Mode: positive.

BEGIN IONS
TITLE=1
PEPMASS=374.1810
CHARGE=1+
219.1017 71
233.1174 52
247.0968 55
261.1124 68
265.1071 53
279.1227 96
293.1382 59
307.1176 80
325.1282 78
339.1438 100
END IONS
Likely formula C17H24O8 ([M+NH4]+, ion C17H28NO8+). tR 5.8 min.
Assigned peaks: m/z 233.1174 C14H17O3+; m/z 247.0968 C14H15O4+; m/z 261.1124 C15H17O4+; m/z 265.1071 C14H17O5+; m/z 279.1227 C15H19O5+ (loss of C2H9NO3); m/z 293.1382 C16H21O5+ (loss of CH7NO3); m/z 307.1176 C16H19O6+ (loss of CH9NO2); m/z 325.1282 C16H21O7+ (loss of CH7NO); m/z 339.1438 C17H23O7+ (loss of H2O + NH3)

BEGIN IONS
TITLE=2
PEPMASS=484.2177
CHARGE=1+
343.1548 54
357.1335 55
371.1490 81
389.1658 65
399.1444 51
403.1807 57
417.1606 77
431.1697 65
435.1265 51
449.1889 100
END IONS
No confident match or formula. tR 5.9 min.

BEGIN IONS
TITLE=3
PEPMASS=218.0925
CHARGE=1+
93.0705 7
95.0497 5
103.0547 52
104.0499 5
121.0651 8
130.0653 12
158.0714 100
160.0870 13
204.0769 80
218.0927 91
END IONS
Likely formula C11H11N3O2 ([M+H]+, ion C11H12N3O2+). Likely class: Diazanaphthalenes. tR 6.0 min.
Chance of each structure for C11H11N3O2 [M+H]+: 14% COC(=O)c1nnc2cc(C)c(C)cc2n1 (in silico); 86% none of these
Assigned peaks: m/z 93.0705 C7H9+; m/z 95.0497 C6H7O+; m/z 103.0547 C8H7+; m/z 104.0499 C7H6N+; m/z 121.0651 C8H9O+ (loss of C3H3N3O); m/z 130.0653 C9H8N+ (loss of C2H4N2O2); m/z 158.0714 C9H8N3+ (loss of C2H4O2); m/z 160.0870 C9H10N3+ (loss of C2H2O2); m/z 204.0769 C10H10N3O2+ (loss of CH2); m/z 218.0927 C11H12N3O2+ precursor

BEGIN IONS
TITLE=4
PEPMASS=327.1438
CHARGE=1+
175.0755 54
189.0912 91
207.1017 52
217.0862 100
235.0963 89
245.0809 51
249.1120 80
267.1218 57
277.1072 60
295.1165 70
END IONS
Likely formula C16H22O7 ([M+H]+, ion C16H23O7+). tR 6.3 min.
Assigned peaks: m/z 175.0755 C11H11O2+; m/z 189.0912 C12H13O2+; m/z 207.1017 C12H15O3+; m/z 217.0862 C13H13O3+; m/z 235.0963 C13H15O4+ (loss of C3H8O3); m/z 245.0809 C14H13O4+ (loss of C2H10O3); m/z 249.1120 C14H17O4+ (loss of C2H6O3); m/z 277.1072 C15H17O5+ (loss of CH6O2)

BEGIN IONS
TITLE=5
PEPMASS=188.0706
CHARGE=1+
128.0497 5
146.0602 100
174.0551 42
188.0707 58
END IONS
Composition C11H10NO2+; not identified further. tR 6.5 min.
Assigned peaks: m/z 128.0497 C9H6N+ (loss of C2H4O2); m/z 146.0602 C9H8NO+ (loss of C2H2O); m/z 174.0551 C10H8NO2+ (loss of CH2); m/z 188.0707 C11H10NO2+ precursor

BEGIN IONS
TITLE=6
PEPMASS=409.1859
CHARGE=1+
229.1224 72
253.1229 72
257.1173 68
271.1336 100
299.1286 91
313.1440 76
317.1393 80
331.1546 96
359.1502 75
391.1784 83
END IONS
No confident match or formula. tR 7.8 min.

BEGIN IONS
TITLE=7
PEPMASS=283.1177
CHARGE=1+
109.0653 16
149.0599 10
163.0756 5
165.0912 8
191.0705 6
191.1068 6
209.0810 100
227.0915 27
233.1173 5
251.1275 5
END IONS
Likely formula C14H18O6 ([M+H]+, ion C14H19O6+). tR 7.9 min.
Assigned peaks: m/z 109.0653 C7H9O+; m/z 149.0599 C9H9O2+; m/z 163.0756 C10H11O2+; m/z 165.0912 C10H13O2+; m/z 191.0705 C11H11O3+ (loss of C3H8O3); m/z 191.1068 C12H15O2+ (loss of C2H4O4); m/z 209.0810 C11H13O4+ (loss of C3H6O2); m/z 227.0915 C11H15O5+ (loss of C3H4O)

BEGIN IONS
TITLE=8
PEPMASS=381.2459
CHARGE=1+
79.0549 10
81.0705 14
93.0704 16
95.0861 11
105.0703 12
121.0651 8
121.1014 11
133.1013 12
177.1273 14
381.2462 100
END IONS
Formula only (level 4): ion C22H37O3S+; adduct uncertain. tR 8.2 min.
Assigned peaks: m/z 79.0549 C6H7+; m/z 81.0705 C6H9+; m/z 93.0704 C7H9+; m/z 95.0861 C7H11+; m/z 105.0703 C8H9+; m/z 121.0651 C8H9O+; m/z 121.1014 C9H13+; m/z 133.1013 C10H13+; m/z 177.1273 C12H17O+; m/z 381.2462 C22H37O3S+ precursor

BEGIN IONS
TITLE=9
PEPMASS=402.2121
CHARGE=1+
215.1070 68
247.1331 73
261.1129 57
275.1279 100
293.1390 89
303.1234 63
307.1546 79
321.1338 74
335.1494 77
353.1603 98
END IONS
Likely formula C19H28O8 ([M+NH4]+, ion C19H32NO8+). tR 8.4 min.
Assigned peaks: m/z 215.1070 C14H15O2+; m/z 275.1279 C16H19O4+; m/z 293.1390 C16H21O5+; m/z 303.1234 C17H19O5+ (loss of C2H13NO3); m/z 307.1546 C17H23O5+ (loss of C2H9NO3); m/z 321.1338 C17H21O6+ (loss of C2H11NO2); m/z 335.1494 C18H23O6+ (loss of CH9NO2); m/z 353.1603 C18H25O7+ (loss of CH7NO)

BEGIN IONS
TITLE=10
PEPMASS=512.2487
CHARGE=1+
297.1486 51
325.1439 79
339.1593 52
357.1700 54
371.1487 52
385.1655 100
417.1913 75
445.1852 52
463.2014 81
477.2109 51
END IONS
Likely formula C25H34O10 ([M+NH4]+, ion C25H38NO10+). tR 8.7 min.
Assigned peaks: m/z 385.1655 C22H25O6+; m/z 417.1913 C23H29O7+ (loss of C2H9NO3); m/z 445.1852 C24H29O8+ (loss of CH9NO2)

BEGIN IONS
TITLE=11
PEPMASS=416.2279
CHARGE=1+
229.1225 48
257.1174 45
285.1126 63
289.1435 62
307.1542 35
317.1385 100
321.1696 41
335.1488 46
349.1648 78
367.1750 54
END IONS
Likely formula C20H30O8 ([M+NH4]+, ion C20H34NO8+). tR 8.9 min.
Assigned peaks: m/z 285.1126 C17H17O4+; m/z 289.1435 C17H21O4+; m/z 307.1542 C17H23O5+; m/z 317.1385 C18H21O5+ (loss of C2H13NO3); m/z 321.1696 C18H25O5+ (loss of C2H9NO3); m/z 335.1488 C18H23O6+ (loss of C2H11NO2); m/z 349.1648 C19H25O6+ (loss of CH9NO2); m/z 367.1750 C19H27O7+ (loss of CH7NO)

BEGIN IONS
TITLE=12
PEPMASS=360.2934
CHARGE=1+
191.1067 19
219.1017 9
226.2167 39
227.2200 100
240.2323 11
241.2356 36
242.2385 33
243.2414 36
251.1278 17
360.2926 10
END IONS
No confident match or formula. tR 9.0 min.

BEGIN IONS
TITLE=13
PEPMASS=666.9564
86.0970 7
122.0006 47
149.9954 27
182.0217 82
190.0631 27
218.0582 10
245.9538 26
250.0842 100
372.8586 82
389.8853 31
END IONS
Not annotated. tR 9.0 min.

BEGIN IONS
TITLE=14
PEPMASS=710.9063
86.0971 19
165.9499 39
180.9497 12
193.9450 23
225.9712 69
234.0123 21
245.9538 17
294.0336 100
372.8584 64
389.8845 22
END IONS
Not annotated. tR 9.1 min.

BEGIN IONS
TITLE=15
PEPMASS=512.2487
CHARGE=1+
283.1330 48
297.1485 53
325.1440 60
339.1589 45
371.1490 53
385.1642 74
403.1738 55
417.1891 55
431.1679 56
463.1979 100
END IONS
Likely formula C25H34O10 ([M+NH4]+, ion C25H38NO10+). tR 9.2 min.
Assigned peaks: m/z 385.1642 C22H25O6+; m/z 463.1979 C24H31O9+ (loss of CH7NO)

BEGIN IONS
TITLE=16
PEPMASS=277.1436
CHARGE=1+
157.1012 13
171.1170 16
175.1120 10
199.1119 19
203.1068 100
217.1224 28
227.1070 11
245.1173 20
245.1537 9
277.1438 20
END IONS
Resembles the [M+H]+ spectrum of 9-(hydroxymethyl)-3,6-dimethyl-3,3a,4,5,9a,9b-hexahydroazuleno[4,5-b]furan-2,7-dione (CC1=C2C(=O)C=C(CO)C2C2OC(=O)C(C)C2CC1, m/z 263.1278); the precursor differs by +CH2. So [M+H]+ of C16H20O4. The scaffold is a hypothesis. tR 9.6 min.
Assigned peaks: m/z 157.1012 C12H13+; m/z 171.1170 C13H15+; m/z 175.1120 C12H15O+; m/z 199.1119 C14H15O+ (loss of C2H6O3); m/z 203.1068 C13H15O2+ (loss of C3H6O2); m/z 217.1224 C14H17O2+ (loss of C2H4O2); m/z 227.1070 C15H15O2+ (loss of CH6O2); m/z 245.1173 C15H17O3+ (loss of CH4O); m/z 277.1438 C16H21O4+ precursor

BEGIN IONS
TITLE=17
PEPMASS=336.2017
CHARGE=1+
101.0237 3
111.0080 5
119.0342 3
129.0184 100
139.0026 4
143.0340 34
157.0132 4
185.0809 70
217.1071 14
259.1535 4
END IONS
Likely formula C15H26O7 ([M+NH4]+, ion C15H30NO7+). Likely class: Carboxylic acids and derivatives. tR 9.8 min.
Chance of each structure for C15H26O7 [M+NH4]+: 8% CCCCOC(=O)CC(O)(CC(=O)OCCCC)C(=O)OC (in silico); 4% CCCCOC(=O)CC(O)(CC(=O)OC)C(=O)OCCCC (in silico); 88% none of these
Assigned peaks: m/z 111.0080 C5H3O3+; m/z 129.0184 C5H5O4+; m/z 143.0340 C6H7O4+; m/z 157.0132 C6H5O5+; m/z 217.1071 C10H17O5+; m/z 259.1535 C13H23O5+ (loss of C2H7NO2)

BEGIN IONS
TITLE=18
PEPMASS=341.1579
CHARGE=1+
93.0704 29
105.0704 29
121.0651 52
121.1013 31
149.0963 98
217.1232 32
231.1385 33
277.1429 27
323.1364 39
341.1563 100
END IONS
Likely formula C15H26O7 ([M+Na]+, ion C15H26NaO7+). Likely class: Carboxylic acids and derivatives. This ion alone may not settle the call. tR 9.8 min.
Assigned peaks: m/z 93.0704 C7H9+; m/z 105.0704 C8H9+; m/z 121.0651 C8H9O+; m/z 121.1013 C9H13+; m/z 149.0963 C10H13O+; m/z 217.1232 C14H17O2+; m/z 341.1563 C15H26NaO7+ precursor

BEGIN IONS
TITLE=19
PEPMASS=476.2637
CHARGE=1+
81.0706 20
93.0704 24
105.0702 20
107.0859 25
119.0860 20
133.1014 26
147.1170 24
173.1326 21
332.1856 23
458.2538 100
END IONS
Composition C26H38NO7+; not identified further. tR 9.8 min.
Assigned peaks: m/z 81.0706 C6H9+; m/z 93.0704 C7H9+; m/z 105.0702 C8H9+; m/z 107.0859 C8H11+; m/z 119.0860 C9H11+; m/z 133.1014 C10H13+; m/z 147.1170 C11H15+; m/z 173.1326 C13H17+; m/z 332.1856 C19H26NO4+; m/z 458.2538 C26H36NO6+ (loss of H2O)

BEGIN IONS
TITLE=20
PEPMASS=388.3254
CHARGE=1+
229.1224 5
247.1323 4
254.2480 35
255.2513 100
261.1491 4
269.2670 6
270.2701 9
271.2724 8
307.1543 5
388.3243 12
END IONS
No confident match or formula. tR 9.8 min.

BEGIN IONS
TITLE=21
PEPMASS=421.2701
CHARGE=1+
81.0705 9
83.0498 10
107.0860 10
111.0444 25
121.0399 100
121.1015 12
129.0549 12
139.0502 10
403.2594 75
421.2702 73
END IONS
Level 4: C23H37N2O5+. tR 9.9 min.
Assigned peaks: m/z 81.0705 C6H9+; m/z 83.0498 C5H7O+; m/z 107.0860 C8H11+; m/z 111.0444 C6H7O2+; m/z 121.0399 C6H5N2O+; m/z 121.1015 C9H13+; m/z 129.0549 C6H9O3+; m/z 139.0502 C6H7N2O2+; m/z 403.2594 C23H35N2O4+ (loss of H2O); m/z 421.2702 C23H37N2O5+ precursor

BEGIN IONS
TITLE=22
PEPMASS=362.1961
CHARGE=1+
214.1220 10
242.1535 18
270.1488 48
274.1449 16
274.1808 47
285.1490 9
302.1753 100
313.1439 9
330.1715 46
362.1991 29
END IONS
Composition C20H28NO5+; not identified further. tR 9.9 min.
Assigned peaks: m/z 242.1535 C16H20NO+; m/z 270.1488 C17H20NO2+ (loss of C3H8O3); m/z 274.1449 C16H20NO3+ (loss of C4H8O2); m/z 274.1808 C17H24NO2+ (loss of C3H4O3); m/z 285.1490 C18H21O3+ (loss of C2H7NO2); m/z 302.1753 C18H24NO3+ (loss of C2H4O2); m/z 313.1439 C19H21O4+ (loss of CH7NO); m/z 330.1715 C19H24NO4+ (loss of CH4O); m/z 362.1991 C20H28NO5+ precursor

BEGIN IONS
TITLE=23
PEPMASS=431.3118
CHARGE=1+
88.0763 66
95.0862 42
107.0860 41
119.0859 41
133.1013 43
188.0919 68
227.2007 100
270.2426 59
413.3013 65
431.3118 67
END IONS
Tentative composition C22H43N2O6+. This ion alone may not settle the call. tR 9.9 min.
Assigned peaks: m/z 88.0763 C4H10NO+; m/z 95.0862 C7H11+; m/z 107.0860 C8H11+; m/z 119.0859 C9H11+; m/z 133.1013 C10H13+; m/z 188.0919 C8H14NO4+; m/z 227.2007 C14H27O2+; m/z 270.2426 C16H32NO2+; m/z 413.3013 C22H41N2O5+ (loss of H2O); m/z 431.3118 C22H43N2O6+ precursor

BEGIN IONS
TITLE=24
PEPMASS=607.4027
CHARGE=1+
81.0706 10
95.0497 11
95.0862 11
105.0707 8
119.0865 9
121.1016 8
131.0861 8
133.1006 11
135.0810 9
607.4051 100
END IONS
Likely formula C29H60O11 ([M+Na]+, ion C29H60NaO11+). This ion alone may not settle the call. tR 10.0 min.
Assigned peaks: m/z 81.0706 C6H9+; m/z 95.0497 C6H7O+; m/z 95.0862 C7H11+; m/z 105.0707 C8H9+; m/z 119.0865 C9H11+; m/z 121.1016 C9H13+; m/z 131.0861 C10H11+; m/z 133.1006 C10H13+; m/z 135.0810 C9H11O+; m/z 607.4051 C29H60NaO11+ precursor

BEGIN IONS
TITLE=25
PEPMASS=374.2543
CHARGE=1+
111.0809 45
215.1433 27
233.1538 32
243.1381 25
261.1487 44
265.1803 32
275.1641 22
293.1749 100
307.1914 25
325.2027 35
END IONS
Likely formula C19H32O6 ([M+NH4]+, ion C19H36NO6+). tR 10.2 min.
Assigned peaks: m/z 111.0809 C7H11O+; m/z 243.1381 C16H19O2+; m/z 261.1487 C16H21O3+; m/z 265.1803 C16H25O3+; m/z 275.1641 C17H23O3+ (loss of C2H13NO3); m/z 293.1749 C17H25O4+ (loss of C2H11NO2); m/z 307.1914 C18H27O4+ (loss of CH9NO2); m/z 325.2027 C18H29O5+ (loss of CH7NO)

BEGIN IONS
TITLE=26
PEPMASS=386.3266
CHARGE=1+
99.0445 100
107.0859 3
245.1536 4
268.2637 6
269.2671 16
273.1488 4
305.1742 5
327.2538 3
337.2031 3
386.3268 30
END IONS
Composition C22H44NO4+; not identified further. tR 10.2 min.
Chance of each structure for C22H44NO4 [M]+: 10% (4-carboxy-3-tetradecanoyloxybutyl)-trimethylazanium, CCCCCCCCCCCCCC(=O)OC(CC[N+](C)(C)C)CC(=O)O; 90% none of these
Assigned peaks: m/z 99.0445 C5H7O2+; m/z 268.2637 C17H34NO+; m/z 386.3268 C22H44NO4+ precursor

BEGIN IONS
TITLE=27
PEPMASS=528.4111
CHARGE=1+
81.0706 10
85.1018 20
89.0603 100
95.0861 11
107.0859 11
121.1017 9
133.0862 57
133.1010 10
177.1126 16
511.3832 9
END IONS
Likely formula C26H54O9 ([M+NH4]+, ion C26H58NO9+). Likely class: Organooxygen compounds. tR 10.3 min.
Chance of each structure for C26H54O9 [M+NH4]+: 46% CCCCCCCCCCOCCOCCOCCOCCOCCOCCOCCOCCO; 5% CC(C)CCCCCCCOCCOCCOCCOCCOCCOCCOCCOCCO; 49% none of these
Assigned peaks: m/z 81.0706 C6H9+; m/z 85.1018 C6H13+; m/z 89.0603 C4H9O2+; m/z 95.0861 C7H11+; m/z 107.0859 C8H11+; m/z 121.1017 C9H13+; m/z 133.0862 C6H13O3+; m/z 133.1010 C10H13+; m/z 177.1126 C8H17O4+; m/z 511.3832 C26H55O9+ (loss of NH3)

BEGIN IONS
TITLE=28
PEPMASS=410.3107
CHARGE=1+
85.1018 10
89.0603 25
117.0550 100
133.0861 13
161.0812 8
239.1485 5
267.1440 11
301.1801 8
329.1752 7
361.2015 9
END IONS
Likely formula C20H40O7 ([M+NH4]+, ion C20H44NO7+). tR 10.5 min.
Assigned peaks: m/z 85.1018 C6H13+; m/z 89.0603 C4H9O2+; m/z 117.0550 C5H9O3+; m/z 133.0861 C6H13O3+; m/z 161.0812 C7H13O4+; m/z 239.1485 C10H23O6+; m/z 267.1440 C11H23O7+

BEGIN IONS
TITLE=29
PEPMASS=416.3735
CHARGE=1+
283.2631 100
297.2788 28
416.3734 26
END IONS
Composition C24H50NO4+; not identified further. Likely class: Fatty Acyls. tR 10.5 min.
Assigned peaks: m/z 283.2631 C18H35O2+; m/z 297.2788 C19H37O2+; m/z 416.3734 C24H50NO4+ precursor

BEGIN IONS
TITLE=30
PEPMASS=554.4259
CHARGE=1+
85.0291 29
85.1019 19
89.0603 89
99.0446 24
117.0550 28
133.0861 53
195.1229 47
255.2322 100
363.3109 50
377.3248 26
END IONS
Likely formula C28H56O9 ([M+NH4]+, ion C28H60NO9+). tR 11.0 min.
Assigned peaks: m/z 85.0291 C4H5O2+; m/z 85.1019 C6H13+; m/z 89.0603 C4H9O2+; m/z 99.0446 C5H7O2+; m/z 117.0550 C5H9O3+; m/z 133.0861 C6H13O3+; m/z 195.1229 C8H19O5+; m/z 255.2322 C16H31O2+; m/z 363.3109 C20H43O5+

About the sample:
Source given for the study: environmental samples
MS platform: Q Exactive
Preparation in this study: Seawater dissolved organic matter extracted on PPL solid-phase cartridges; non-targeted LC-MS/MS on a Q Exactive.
Extract: PPL solid-phase extraction
Material: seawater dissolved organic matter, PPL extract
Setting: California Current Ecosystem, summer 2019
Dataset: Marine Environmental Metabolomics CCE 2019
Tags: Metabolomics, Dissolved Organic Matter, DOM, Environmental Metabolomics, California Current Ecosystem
